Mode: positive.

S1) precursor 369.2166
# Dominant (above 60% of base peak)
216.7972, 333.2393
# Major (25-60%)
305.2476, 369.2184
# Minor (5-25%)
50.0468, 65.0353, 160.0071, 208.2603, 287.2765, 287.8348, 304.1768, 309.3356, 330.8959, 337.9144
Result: Unknown. Retention time: 25.1 min.

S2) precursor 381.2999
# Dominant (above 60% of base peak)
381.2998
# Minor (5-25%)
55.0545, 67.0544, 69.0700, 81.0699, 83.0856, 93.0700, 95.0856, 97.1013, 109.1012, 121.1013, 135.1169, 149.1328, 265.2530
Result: Composition C23H41O4+; not identified further. Class: Glycerolipids. Retention time: 25.2 min.
Assigned peaks: m/z 381.2998 precursor; m/z 265.2530 C18H33O+; m/z 149.1328 C11H17+; m/z 135.1169 C10H15+; m/z 121.1013 C9H13+; m/z 109.1012 C8H13+; m/z 97.1013 C7H13+; m/z 95.0856 C7H11+; m/z 93.0700 C7H9+; m/z 83.0856 C6H11+; m/z 81.0699 C6H9+; m/z 69.0700 C5H9+; m/z 67.0544 C5H7+; m/z 55.0545 C4H7+

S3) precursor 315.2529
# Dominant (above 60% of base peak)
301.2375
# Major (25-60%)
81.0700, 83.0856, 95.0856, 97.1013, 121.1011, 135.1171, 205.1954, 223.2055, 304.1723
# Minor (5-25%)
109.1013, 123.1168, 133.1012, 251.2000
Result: C18H35O4+; most likely C18H34O4 as [M+H]+. No structure assigned. Retention time: 25.2 min.
Assigned peaks: m/z 301.2375 C17H33O4+; m/z 251.2000 C16H27O2+; m/z 223.2055 C15H27O+; m/z 205.1954 C15H25+; m/z 135.1171 C10H15+; m/z 133.1012 C10H13+; m/z 123.1168 C9H15+; m/z 121.1011 C9H13+; m/z 109.1013 C8H13+; m/z 97.1013 C7H13+; m/z 95.0856 C7H11+; m/z 83.0856 C6H11+; m/z 81.0700 C6H9+

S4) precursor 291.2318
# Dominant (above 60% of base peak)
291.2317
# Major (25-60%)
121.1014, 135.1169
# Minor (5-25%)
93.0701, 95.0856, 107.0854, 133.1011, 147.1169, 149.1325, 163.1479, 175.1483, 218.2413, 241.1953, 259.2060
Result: Composition C19H31O2+; not identified further. Retention time: 25.3 min.
Assigned peaks: m/z 291.2317 precursor; m/z 259.2060 C18H27O+; m/z 241.1953 C18H25+; m/z 175.1483 C13H19+; m/z 163.1479 C12H19+; m/z 149.1325 C11H17+; m/z 147.1169 C11H15+; m/z 135.1169 C10H15+; m/z 133.1011 C10H13+; m/z 121.1014 C9H13+; m/z 107.0854 C8H11+; m/z 95.0856 C7H11+; m/z 93.0701 C7H9+

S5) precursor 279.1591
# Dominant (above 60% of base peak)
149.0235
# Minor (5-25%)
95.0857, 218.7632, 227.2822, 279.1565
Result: C16H23O4+; most likely C16H22O4 as [M+H]+. No structure assigned. Class: Benzene and substituted derivatives. Retention time: 25.7 min.
Candidates for C16H22O4 [M+H]+, with the chance of each: Dibutyl phthalate, CCCCOC(=O)c1ccccc1C(=O)OCCCC, p=26%; Octyl hydrogen phthalate, CCCCCCCCOC(=O)c1ccccc1C(=O)O, p=5%; Diisobutyl phthalate, CC(C)COC(=O)c1ccccc1C(=O)OCC(C)C, p=5%; something else, p=64%
Assigned peaks: m/z 279.1565 precursor; m/z 149.0235 C8H5O3+; m/z 95.0857 C7H11+

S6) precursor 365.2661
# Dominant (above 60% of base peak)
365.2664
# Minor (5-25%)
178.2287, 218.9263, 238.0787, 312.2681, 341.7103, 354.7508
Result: No annotation. Retention time: 25.8 min.

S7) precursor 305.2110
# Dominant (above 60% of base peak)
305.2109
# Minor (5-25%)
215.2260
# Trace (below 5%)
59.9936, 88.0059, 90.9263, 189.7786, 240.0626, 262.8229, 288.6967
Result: Not annotated. Retention time: 25.8 min.

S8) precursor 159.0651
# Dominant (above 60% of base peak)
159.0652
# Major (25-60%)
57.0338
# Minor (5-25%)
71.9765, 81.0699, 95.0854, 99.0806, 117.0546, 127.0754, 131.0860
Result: Composition C7H11O4+; not identified further. Retention time: 26.1 min.
Assigned peaks: m/z 159.0652 precursor; m/z 117.0546 C5H9O3+; m/z 81.0699 C6H9+; m/z 57.0338 C3H5O+

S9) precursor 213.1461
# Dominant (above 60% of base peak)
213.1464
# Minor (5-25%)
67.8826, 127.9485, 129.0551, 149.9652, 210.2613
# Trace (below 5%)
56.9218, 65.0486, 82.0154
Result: Unknown. Retention time: 26.2 min.

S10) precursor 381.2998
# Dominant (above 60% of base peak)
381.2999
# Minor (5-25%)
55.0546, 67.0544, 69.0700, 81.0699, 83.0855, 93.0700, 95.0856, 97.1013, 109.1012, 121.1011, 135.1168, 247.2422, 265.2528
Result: Composition C23H41O4+; not identified further. Class: Glycerolipids. Retention time: 26.2 min.
Assigned peaks: m/z 381.2999 precursor; m/z 265.2528 C18H33O+; m/z 247.2422 C18H31+; m/z 135.1168 C10H15+; m/z 121.1011 C9H13+; m/z 109.1012 C8H13+; m/z 97.1013 C7H13+; m/z 95.0856 C7H11+; m/z 93.0700 C7H9+; m/z 83.0855 C6H11+; m/z 81.0699 C6H9+; m/z 69.0700 C5H9+; m/z 67.0544 C5H7+; m/z 55.0546 C4H7+

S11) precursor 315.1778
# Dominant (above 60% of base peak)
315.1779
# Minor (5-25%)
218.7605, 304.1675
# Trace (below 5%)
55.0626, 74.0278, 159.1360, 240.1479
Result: Unknown. Retention time: 26.8 min.

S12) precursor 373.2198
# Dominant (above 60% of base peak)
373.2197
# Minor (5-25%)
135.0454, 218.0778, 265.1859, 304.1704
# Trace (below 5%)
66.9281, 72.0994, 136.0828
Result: Unknown. Retention time: 26.9 min.

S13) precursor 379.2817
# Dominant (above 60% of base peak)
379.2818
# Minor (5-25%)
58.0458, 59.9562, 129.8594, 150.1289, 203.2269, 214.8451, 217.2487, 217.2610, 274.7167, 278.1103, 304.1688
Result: No annotation. Retention time: 27.1 min.

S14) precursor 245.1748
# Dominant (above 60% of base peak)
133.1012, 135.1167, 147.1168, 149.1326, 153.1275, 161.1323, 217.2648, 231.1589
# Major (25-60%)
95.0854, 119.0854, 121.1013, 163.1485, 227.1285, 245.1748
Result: C13H25O4+; most likely C13H24O4 as [M+H]+. No structure assigned. Retention time: 27.5 min.
Assigned peaks: m/z 245.1748 precursor; m/z 231.1589 C12H23O4+; m/z 163.1485 C12H19+; m/z 161.1323 C12H17+; m/z 153.1275 C10H17O+; m/z 149.1326 C11H17+; m/z 147.1168 C11H15+; m/z 135.1167 C10H15+; m/z 133.1012 C10H13+; m/z 121.1013 C9H13+; m/z 119.0854 C9H11+; m/z 95.0854 C7H11+

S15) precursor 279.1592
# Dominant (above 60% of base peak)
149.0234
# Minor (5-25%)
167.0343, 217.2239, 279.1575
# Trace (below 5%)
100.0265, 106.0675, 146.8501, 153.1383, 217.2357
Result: C16H23O4+; most likely C16H22O4 as [M+H]+. No structure assigned. Retention time: 28.6 min.
Candidates for C16H22O4 [M+H]+, with the chance of each: Dibutyl phthalate, CCCCOC(=O)c1ccccc1C(=O)OCCCC, p=21%; Diisobutyl phthalate, CC(C)COC(=O)c1ccccc1C(=O)OCC(C)C, p=6%; Octyl hydrogen phthalate, CCCCCCCCOC(=O)c1ccccc1C(=O)O, p=5%; something else, p=68%
Assigned peaks: m/z 279.1575 precursor; m/z 167.0343 C8H7O4+; m/z 149.0234 C8H5O3+

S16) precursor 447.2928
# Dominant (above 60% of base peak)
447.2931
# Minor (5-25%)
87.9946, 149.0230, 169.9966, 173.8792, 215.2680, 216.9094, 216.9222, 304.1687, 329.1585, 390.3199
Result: Unassigned. Retention time: 28.6 min.

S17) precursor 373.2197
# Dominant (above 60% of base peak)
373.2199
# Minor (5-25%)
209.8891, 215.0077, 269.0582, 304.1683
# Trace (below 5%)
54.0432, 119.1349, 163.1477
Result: No annotation. Retention time: 29.1 min.

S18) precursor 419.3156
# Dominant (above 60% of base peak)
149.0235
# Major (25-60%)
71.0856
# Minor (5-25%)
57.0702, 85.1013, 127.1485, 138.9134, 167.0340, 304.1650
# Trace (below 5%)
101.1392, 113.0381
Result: Formula only (level 4): ion C26H43O4+; adduct uncertain. Retention time: 29.7 min.
Assigned peaks: m/z 167.0340 C8H7O4+; m/z 149.0235 C8H5O3+; m/z 127.1485 C9H19+; m/z 113.0381 C9H5+; m/z 85.1013 C6H13+; m/z 71.0856 C5H11+; m/z 57.0702 C4H9+

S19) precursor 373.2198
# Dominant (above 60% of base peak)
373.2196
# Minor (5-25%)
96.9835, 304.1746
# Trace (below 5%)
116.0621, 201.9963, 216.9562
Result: No confident match or formula. Retention time: 29.8 min.

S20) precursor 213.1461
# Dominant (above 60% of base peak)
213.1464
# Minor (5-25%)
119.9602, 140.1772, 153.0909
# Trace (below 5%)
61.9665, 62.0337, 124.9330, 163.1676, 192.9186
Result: Unknown. Retention time: 30.0 min.

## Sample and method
Listed for the study as a whole: Synechococcus, environmental samples
MS platform: Q Exactive HF
Preparation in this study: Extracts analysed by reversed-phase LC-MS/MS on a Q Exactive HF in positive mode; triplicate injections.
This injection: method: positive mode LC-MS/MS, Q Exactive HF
Project: DOM Interlab-LCMS 2021 - Lab24
Tags: InterLab Study, DOM
Accession: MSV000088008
